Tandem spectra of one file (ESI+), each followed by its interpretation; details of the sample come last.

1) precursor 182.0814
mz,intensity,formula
91.0535,23,
119.0492,107,C8H7O+ loss of CH5NO2
123.0442,202,C7H7O2+ loss of C2H5NO
124.0490,26,
136.0752,979,C8H10NO+ loss of CH2O2
137.0767,31,
141.9571,22,
147.0448,104,
165.0543,999,C9H9O3+ loss of NH3
166.0572,72,
182.0807,753,precursor
-> Tyrosine, C9H11NO3, [M+H]+, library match (level 2). SMILES NC(Cc1ccc(O)cc1)C(=O)O No standard was run, so an isomer is possible. RT = 0.6 min

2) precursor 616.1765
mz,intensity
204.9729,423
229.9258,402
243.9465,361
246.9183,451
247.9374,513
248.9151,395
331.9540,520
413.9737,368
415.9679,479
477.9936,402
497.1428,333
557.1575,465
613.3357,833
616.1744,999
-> Not annotated. RT = 5.2 min

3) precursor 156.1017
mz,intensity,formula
86.0246,16,
93.0708,24,
95.0852,157,C7H11+ loss of CH3NO2
97.0702,12,
98.0586,11,
109.0784,15,
110.0628,29,
113.9366,13,
126.0934,39,
128.1092,21,
138.0899,50,
139.0759,133,C8H11O2+ loss of NH3
140.0801,14,
156.1012,999,precursor
-> The ion is C8H14NO2+. RT = 2.5 min

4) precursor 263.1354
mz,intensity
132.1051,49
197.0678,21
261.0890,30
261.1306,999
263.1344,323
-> No annotation. RT = 2.3 min

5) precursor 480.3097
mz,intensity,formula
89.0641,81,
153.1308,86,
200.1173,98,
265.2479,88,
303.2831,86,
308.2887,160,
339.2867,999,C21H39O3+ loss of C2H8NO4P
340.2978,360,
341.2978,124,
360.2344,76,
435.3812,76,
463.2740,88,
467.3430,88,
480.3099,117,precursor
-> lysophosphatidylethanolamine; LPE 18:1; C23H46NO7P; [M+H]+. The chain is known only by its carbons and double bonds. RT = 6.0 min

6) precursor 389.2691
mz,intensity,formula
193.1214,56,C12H17O2+ loss of C12H20O2
195.1401,69,
225.1638,70,C17H21+ loss of C7H16O4
245.1530,121,C16H21O2+ loss of C8H16O2
271.1677,119,C18H23O2+ loss of C6H14O2
311.2020,52,
317.2288,66,
335.2357,320,C24H31O+ loss of 3 H2O
336.2437,106,C24H32O+•
353.2472,999,C24H33O2+ loss of 2 H2O
354.2526,284,
371.2575,612,C24H35O3+ loss of H2O
372.2574,144,
389.2695,515,precursor
-> The ion is C24H37O4+. Likely class: Steroids and steroid derivatives. RT = 4.5 min

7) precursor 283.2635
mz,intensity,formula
83.0848,295,C6H11+
85.1007,340,C6H13+ loss of C12H22O2
95.0850,357,C7H11+ loss of C11H24O2
97.1014,285,C7H13+ loss of C11H22O2
125.0962,247,C8H13O+ loss of C10H22O
135.1169,348,C10H15+ loss of C8H20O2
139.1122,315,C9H15O+ loss of C9H20O
149.1328,237,C11H17+ loss of C7H18O2
153.1268,373,C10H17O+ loss of C8H18O
163.1477,250,
167.1416,229,
247.2417,838,C18H31+ loss of 2 H2O
265.2529,999,C18H33O+ loss of H2O
266.2550,278,
-> The ion is C18H35O2+. RT = 6.6 min

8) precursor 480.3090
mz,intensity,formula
155.0119,95,
171.1290,39,
173.0212,42,C3H10O6P+
179.1571,39,
299.0840,30,
308.2899,119,
339.2912,999,
340.2943,232,
341.2924,96,
419.2512,93,
443.3619,37,
462.2983,298,C23H45NO6P+ loss of H2O
463.2992,116,
480.3073,804,precursor
-> Lipid: LPE 18:1 (C23H46NO7P, [M+H]+). RT = 6.0 min

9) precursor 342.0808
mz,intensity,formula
168.0678,144,C11H8N2+•
169.0705,27,
176.0262,77,
203.0366,189,
205.0339,51,
283.0419,29,C16H9ClFN2+ loss of C2H5NO
289.0993,78,C18H12FN3+•
296.0524,34,
297.0595,106,C17H11ClFN2+ loss of CH3NO
298.0497,30,
324.0704,419,C18H12ClFN3+ loss of H2O
325.0738,76,
326.0676,111,
342.0786,999,precursor
-> C18H13ClFN3O, seen as [M+H]+. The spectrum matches alpha-Hydroxymidazolam, OCc1ncc2n1-c1ccc(Cl)cc1C(c1ccccc1F)=NC2 (MSI level 2). RT = 3.8 min

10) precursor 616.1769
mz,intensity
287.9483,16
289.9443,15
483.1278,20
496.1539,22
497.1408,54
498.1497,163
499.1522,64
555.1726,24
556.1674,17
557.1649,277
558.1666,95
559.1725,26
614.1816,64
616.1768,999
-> Not annotated. RT = 5.3 min

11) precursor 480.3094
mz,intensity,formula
95.0833,42,
97.1009,48,C7H13+
308.2947,54,C20H38NO+ loss of C3H9O6P
309.2966,43,
339.2906,925,C21H39O3+ loss of C2H8NO4P
340.2927,450,
341.2973,37,
419.2515,78,
425.3365,68,
462.2976,218,C23H45NO6P+ loss of H2O
463.3147,60,
474.1773,37,
478.2604,39,
480.3088,999,precursor
-> Lipid: LPE 18:1 (C23H46NO7P, [M+H]+). The chain is known only by its carbons and double bonds. RT = 6.1 min

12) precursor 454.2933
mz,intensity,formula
155.0105,39,
216.0637,60,C5H15NO6P+
239.2441,20,
282.2792,120,C18H36NO+ loss of C3H9O6P
313.2743,999,C19H37O3+ loss of C2H8NO4P
314.2773,186,
315.2773,21,
393.2414,103,C19H38O6P+ loss of C2H7NO
394.2492,20,
436.2833,173,C21H43NO6P+ loss of H2O
437.2838,39,
454.2917,461,precursor
-> Lipid: LPE 16:0 (C21H44NO7P, [M+H]+). Branching and the place of the chain on the backbone are not determined. RT = 5.9 min

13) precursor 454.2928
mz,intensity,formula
198.0536,21,
216.0674,48,
282.2796,141,C18H36NO+ loss of C3H9O6P
313.2743,999,C19H37O3+ loss of C2H8NO4P
314.2766,191,
393.2417,106,C19H38O6P+ loss of C2H7NO
394.2387,25,
436.2837,221,C21H43NO6P+ loss of H2O
437.2857,62,
454.2934,589,precursor
-> Fragments are those of a lysophosphatidylethanolamine. Mass fits LPE 16:0, C21H44NO7P, as [M+H]+. RT = 5.9 min

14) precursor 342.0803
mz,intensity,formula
168.0667,92,
176.0249,76,
203.0369,191,
205.0322,38,
249.0832,37,C16H10FN2+ loss of C2H4ClNO
261.0809,33,
289.1004,46,C18H12FN3+•
296.0523,41,
297.0567,87,C17H11ClFN2+ loss of CH3NO
304.0623,41,
324.0689,458,C18H12ClFN3+ loss of H2O
325.0706,81,
326.0661,122,
342.0811,999,precursor
-> Formula C18H13ClFN3O, ion [M+H]+. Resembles alpha-Hydroxymidazolam (OCc1ncc2n1-c1ccc(Cl)cc1C(c1ccccc1F)=NC2) but not peak for peak; possibly an isomer. RT = 3.7 min

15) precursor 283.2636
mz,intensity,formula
83.0856,374,C6H11+
85.1018,310,C6H13+ loss of C12H22O2
95.0845,222,C7H11+ loss of C11H24O2
97.1019,262,C7H13+ loss of C11H22O2
111.0806,234,C7H11O+ loss of C11H24O
129.0915,273,C7H13O2+ loss of C11H22
135.1156,406,C10H15+ loss of C8H20O2
139.1115,255,C9H15O+ loss of C9H20O
149.1329,299,C11H17+ loss of C7H18O2
157.1248,229,
167.1424,292,C11H19O+ loss of C7H16O
247.2418,999,C18H31+ loss of 2 H2O
265.2547,805,
283.2649,408,precursor
-> The ion is C18H35O2+. RT = 6.5 min

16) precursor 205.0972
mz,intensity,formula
113.0618,25,
117.0588,66,
118.0663,88,
123.1151,28,
130.0638,36,
132.0839,64,
144.0812,93,C10H10N+ loss of CH3NO2
146.0587,342,C9H8NO+ loss of C2H5NO
147.0631,37,
159.0936,120,
160.0899,39,
188.0700,999,C11H10NO2+ loss of NH3
189.0767,42,
205.0957,77,precursor
-> Level 2: Tryptophan | C11H12N2O2 | [M+H]+ | NC(Cc1c[nH]c2ccccc12)C(=O)O The isomer O=C(O)CNCc1c[nH]c2ccccc12 fits about as well. RT = 2.3 min

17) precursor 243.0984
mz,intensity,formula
86.0592,217,C4H8NO+ loss of C6H7NO4
88.0359,26,
126.0096,85,
141.0606,53,
166.0925,27,
183.1794,31,
195.0112,28,
197.0926,235,C9H13N2O3+ loss of CH2O2
198.1142,38,
212.1025,28,
216.0232,28,
225.0864,999,C10H13N2O4+ loss of H2O
226.0954,85,
243.0983,231,precursor
-> Likely formula C10H14N2O5 ([M+H]+, ion C10H15N2O5+). Likely class: Carboxylic acids and derivatives. RT = 0.8 min.
Candidates for C10H14N2O5 [M+H]+, with the chance of each: O=C(O)CCC1NC(=O)C2CC(O)CN2C1=O (in silico), p=0.21; not listed, p=0.79

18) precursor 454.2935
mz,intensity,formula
173.0191,22,
216.0577,41,
282.2751,73,
302.1913,21,
313.2730,999,C19H37O3+ loss of C2H8NO4P
314.2792,224,
315.2805,31,
339.1445,27,
393.2350,95,
394.2483,40,
436.2828,210,C21H43NO6P+ loss of H2O
437.2845,37,
452.2372,42,
454.2931,639,precursor
-> LPE 16:0, C21H44NO7P, [M+H]+; lysophosphatidylethanolamine by its class-specific fragments. Branching and the place of the chain on the backbone are not determined. RT = 5.9 min

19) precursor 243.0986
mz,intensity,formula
84.0429,80,
86.0604,166,C4H8NO+ loss of C6H7NO4
99.0060,37,
114.0549,52,C5H8NO2+ loss of C5H7NO3
125.9926,41,
126.0120,180,
141.0678,77,
197.0924,269,C9H13N2O3+ loss of CH2O2
198.0985,32,
198.1915,45,
215.1111,35,
225.0875,999,C10H13N2O4+ loss of H2O
226.0854,68,
243.0969,276,precursor
-> Likely formula C10H14N2O5 ([M+H]+, ion C10H15N2O5+). RT = 0.8 min.
Candidates for C10H14N2O5 [M+H]+, with the chance of each: O=C(O)CCC1NC(=O)C2CC(O)CN2C1=O (in silico), p=0.21; not listed, p=0.79

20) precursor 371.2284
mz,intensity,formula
87.0435,27,
89.0593,753,C4H9O2+
90.0625,30,
131.0696,20,
133.0856,774,C6H13O3+
134.0889,61,
177.1118,489,C8H17O4+ loss of C8H18O5
178.1151,42,
221.1379,120,C10H21O5+ loss of C6H14O4
239.1485,32,C10H23O6+ loss of C6H12O3
265.1644,46,C12H25O6+ loss of C4H10O3
283.1752,78,C12H27O7+ loss of C4H8O2
327.2015,97,C14H31O8+ loss of C2H4O
371.2277,999,precursor
-> The ion is C16H35O9+. RT = 2.8 min

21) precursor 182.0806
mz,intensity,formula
119.0494,101,C8H7O+ loss of CH5NO2
123.0435,230,C7H7O2+ loss of C2H5NO
124.0469,29,
136.0754,999,C8H10NO+ loss of CH2O2
137.0795,60,
147.0430,103,C9H7O2+ loss of H2O + NH3
165.0549,931,C9H9O3+ loss of NH3
166.0589,24,
182.0815,657,precursor
-> [M+H]+ of Tyrosine (C9H11NO3); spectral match. NC(Cc1ccc(O)cc1)C(=O)O. RT = 0.6 min

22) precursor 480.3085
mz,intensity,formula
95.0842,48,
137.1288,21,
149.1343,22,
165.0879,24,
216.0631,54,C5H15NO6P+
308.2931,98,C20H38NO+ loss of C3H9O6P
339.2898,999,C21H39O3+ loss of C2H8NO4P
340.2926,287,
419.2555,116,C21H40O6P+ loss of C2H7NO
420.2691,27,
462.2985,256,C23H45NO6P+ loss of H2O
463.2989,62,
477.3234,21,
480.3094,851,precursor
-> lysophosphatidylethanolamine; LPE 18:1; C23H46NO7P; [M+H]+. RT = 6.1 min

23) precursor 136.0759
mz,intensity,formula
91.0539,302,C7H7+ loss of CH3NO
108.0800,61,C7H10N+ loss of CO
119.0484,362,C8H7O+ loss of NH3
120.0516,102,
136.0751,999,precursor
-> The ion is C8H10NO+. Possibly formed in the source. RT = 0.6 min

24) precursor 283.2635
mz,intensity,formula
81.0695,238,C6H9+
83.0850,228,C6H11+
85.1010,258,C6H13+ loss of C12H22O2
95.0852,265,C7H11+ loss of C11H24O2
97.1010,304,C7H13+ loss of C11H22O2
125.0961,274,C8H13O+ loss of C10H22O
135.1163,305,C10H15+ loss of C8H20O2
139.1120,305,C9H15O+ loss of C9H20O
149.1322,351,C11H17+ loss of C7H18O2
163.1479,274,
167.1442,300,
247.2417,956,C18H31+ loss of 2 H2O
265.2522,999,C18H33O+ loss of H2O
283.2621,283,precursor
-> The ion is C18H35O2+. RT = 6.5 min

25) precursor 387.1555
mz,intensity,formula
182.0972,68,C13H12N+
195.0908,60,C13H11N2+ loss of C7H12O6
199.1228,255,C13H15N2+ loss of C7H8O6
223.0869,72,C14H11N2O+ loss of C6H12O5
225.1026,102,C14H13N2O+ loss of C6H10O5
243.1122,239,C14H15N2O2+ loss of C6H8O4
251.0810,267,C15H11N2O2+ loss of C5H12O4
252.0870,53,
269.0926,58,C15H13N2O3+ loss of C5H10O3
287.1031,229,C15H15N2O4+ loss of C5H8O2
327.0974,158,C17H15N2O5+ loss of C3H8O
345.1087,779,C17H17N2O6+ loss of C3H6
346.1117,125,
387.1554,999,precursor
-> Likely formula C20H22N2O6 ([M+H]+, ion C20H23N2O6+). RT = 3.9 min

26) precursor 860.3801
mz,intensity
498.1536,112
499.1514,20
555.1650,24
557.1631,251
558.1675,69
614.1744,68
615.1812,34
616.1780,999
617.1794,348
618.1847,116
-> Not annotated. RT = 5.5 min

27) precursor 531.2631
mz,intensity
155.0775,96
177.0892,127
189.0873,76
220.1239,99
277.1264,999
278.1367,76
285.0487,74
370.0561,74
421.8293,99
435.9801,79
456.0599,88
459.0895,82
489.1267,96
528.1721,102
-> The ion is C22H36N8NaO6+. This ion alone may not settle the call. RT = 2.0 min

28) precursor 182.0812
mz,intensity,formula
91.0538,42,C7H7+ loss of C2H5NO3
97.9686,24,
119.0483,144,C8H7O+ loss of CH5NO2
123.0438,310,C7H7O2+ loss of C2H5NO
136.0418,31,
136.0756,999,C8H10NO+ loss of CH2O2
137.0812,57,
147.0432,119,C9H7O2+ loss of H2O + NH3
163.9378,21,
165.0538,999,C9H9O3+ loss of NH3
166.0573,24,
182.0810,768,precursor
-> Level 2: Tyrosine | C9H11NO3 | [M+H]+ | NC(Cc1ccc(O)cc1)C(=O)O. RT = 0.5 min

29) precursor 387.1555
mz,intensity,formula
182.0958,47,C13H12N+
199.1229,208,C13H15N2+ loss of C7H8O6
223.0871,38,C14H11N2O+ loss of C6H12O5
225.1016,66,C14H13N2O+ loss of C6H10O5
243.1131,179,C14H15N2O2+ loss of C6H8O4
251.0804,209,C15H11N2O2+ loss of C5H12O4
252.0845,36,
269.0929,95,C15H13N2O3+ loss of C5H10O3
287.1035,125,C15H15N2O4+ loss of C5H8O2
311.1406,43,
327.1002,154,
345.1078,510,C17H17N2O6+ loss of C3H6
346.1129,138,
387.1559,999,precursor
-> Likely formula C20H22N2O6 ([M+H]+, ion C20H23N2O6+). RT = 3.9 min

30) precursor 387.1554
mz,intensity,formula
182.0958,45,C13H12N+
195.0917,62,C13H11N2+ loss of C7H12O6
199.1239,226,
223.0879,83,
225.1021,108,C14H13N2O+ loss of C6H10O5
243.1132,201,C14H15N2O2+ loss of C6H8O4
251.0812,299,C15H11N2O2+ loss of C5H12O4
252.0862,40,
269.0919,45,C15H13N2O3+ loss of C5H10O3
287.1030,260,C15H15N2O4+ loss of C5H8O2
327.0970,203,C17H15N2O5+ loss of C3H8O
345.1089,803,C17H17N2O6+ loss of C3H6
346.1140,129,
387.1558,999,precursor
-> Likely formula C20H22N2O6 ([M+H]+, ion C20H23N2O6+). Likely class: Benzene and substituted derivatives. RT = 3.9 min

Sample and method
Organism: Homo sapiens
Mass spectrometer: maXis impact HD
This injection: extract: 90% ethanol-water; material: stool (fecal swab); method: reverse-phase C18 LC-MS, maXis Impact HD qTOF
Title: American Gut Phase 1 - Metabolomics
MassIVE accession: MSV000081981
